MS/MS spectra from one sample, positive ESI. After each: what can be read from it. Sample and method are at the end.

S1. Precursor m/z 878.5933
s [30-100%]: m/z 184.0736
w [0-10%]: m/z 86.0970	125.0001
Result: No annotation. Observed at 5.8 min.

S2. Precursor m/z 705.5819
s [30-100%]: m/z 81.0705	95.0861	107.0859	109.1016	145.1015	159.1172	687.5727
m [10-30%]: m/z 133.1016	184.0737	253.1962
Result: Level 4: C47H76O4 | [M+H]+. Observed at 5.8 min.
Peak formulas, by exact mass: 687.5727 C47H75O3+ | 253.1962 C19H25+ | 184.0737 C9H12O4+• | 159.1172 C12H15+ | 145.1015 C11H13+ | 133.1016 C10H13+ | 109.1016 C8H13+ | 107.0859 C8H11+ | 95.0861 C7H11+ | 81.0705 C6H9+

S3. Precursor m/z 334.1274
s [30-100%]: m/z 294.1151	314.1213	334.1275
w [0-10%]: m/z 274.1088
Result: No confident match or formula. Observed at 5.8 min.

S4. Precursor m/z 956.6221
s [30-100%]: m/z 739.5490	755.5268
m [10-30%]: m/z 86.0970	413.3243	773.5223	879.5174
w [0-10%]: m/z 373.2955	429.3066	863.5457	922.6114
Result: No annotation. Observed at 5.8 min.

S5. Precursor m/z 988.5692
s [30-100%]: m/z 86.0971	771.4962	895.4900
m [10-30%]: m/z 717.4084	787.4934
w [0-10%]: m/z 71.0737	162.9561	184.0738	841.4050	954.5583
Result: No confident match or formula. Observed at 5.8 min.

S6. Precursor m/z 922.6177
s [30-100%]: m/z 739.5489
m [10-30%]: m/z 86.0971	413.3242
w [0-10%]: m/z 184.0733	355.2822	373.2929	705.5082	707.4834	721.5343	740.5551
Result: No confident match or formula. Observed at 5.8 min.

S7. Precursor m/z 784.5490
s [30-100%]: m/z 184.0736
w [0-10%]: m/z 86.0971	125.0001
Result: Tentative composition C43H79NO9P+. Observed at 5.9 min.
Peak formulas, by exact mass: 184.0736 C5H15NO4P+ | 86.0971 C5H12N+

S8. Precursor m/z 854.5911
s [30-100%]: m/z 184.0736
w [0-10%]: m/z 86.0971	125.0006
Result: Unassigned. Observed at 5.9 min.

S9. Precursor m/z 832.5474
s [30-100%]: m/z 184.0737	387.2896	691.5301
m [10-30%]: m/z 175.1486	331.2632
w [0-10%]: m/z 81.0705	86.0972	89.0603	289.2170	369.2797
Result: Ion formula C45H80NNaO9P+; adduct and structure open. This ion alone may not settle the call. Observed at 6.0 min.
Peak formulas, by exact mass: 691.5301 C43H72NaO5+ | 331.2632 C20H36NaO2+ | 289.2170 C19H29O2+ | 175.1486 C13H19+ | 86.0972 C5H12N+ | 81.0705 C6H9+

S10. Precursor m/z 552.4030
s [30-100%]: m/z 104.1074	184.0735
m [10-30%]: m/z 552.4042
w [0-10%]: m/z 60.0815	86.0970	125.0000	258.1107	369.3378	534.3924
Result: [M+H]+ of LPC 20:0, C28H58NO7P (rule-based lipid annotation). Observed at 6.0 min.
Peak formulas, by exact mass: 552.4042 C28H59NO7P+ precursor | 534.3924 C28H57NO6P+ | 184.0735 C5H15NO4P+ | 104.1074 C5H14NO+ | 86.0970 C5H12N+

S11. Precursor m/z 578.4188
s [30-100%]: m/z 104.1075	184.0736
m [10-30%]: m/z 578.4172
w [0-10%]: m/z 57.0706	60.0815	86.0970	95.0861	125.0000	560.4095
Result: lysophosphatidylcholine; LPC 22:1; C30H60NO7P; [M+H]+. Double-bond position and branching are not determined. Observed at 6.1 min.
Peak formulas, by exact mass: 578.4172 C30H61NO7P+ precursor | 560.4095 C30H59NO6P+ | 184.0736 C5H15NO4P+ | 104.1075 C5H14NO+ | 86.0970 C5H12N+

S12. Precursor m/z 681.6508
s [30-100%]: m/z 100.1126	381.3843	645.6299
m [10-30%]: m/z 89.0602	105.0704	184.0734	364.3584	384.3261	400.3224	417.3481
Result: Likely formula C42H84N2O4 ([M+H]+, ion C42H85N2O4+). Observed at 6.1 min.
Peak formulas, by exact mass: 645.6299 C42H81N2O2+ | 381.3843 C24H49N2O+ | 364.3584 C24H46NO+ | 184.0734 C9H12O4+• | 105.0704 C8H9+ | 100.1126 C6H14N+
Structure candidates for C42H84N2O4 [M+H]+, most likely first: 0.30 CCCCCCC(O)CCCCCCCCCCC(=O)NCCCCCCNC(=O)CCCCCCCCCCC(O)CCCCCC | 0.70 none of these

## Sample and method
Organism: Danio rerio
Acquired on: Thermo Q Exactive HF-X Orbitrap
Study design: Lipidomics of skeletal muscle from zebrafish lacking Tango2, a gene mutated in human episodic rhabdomyolysis, compared with wild-type siblings. The study asks how Tango2 deficiency alters glycerolipid composition at the basal state.
Method: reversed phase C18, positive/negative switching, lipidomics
Genotype: wild type
Material: muscle
Time: 4 weeks
Run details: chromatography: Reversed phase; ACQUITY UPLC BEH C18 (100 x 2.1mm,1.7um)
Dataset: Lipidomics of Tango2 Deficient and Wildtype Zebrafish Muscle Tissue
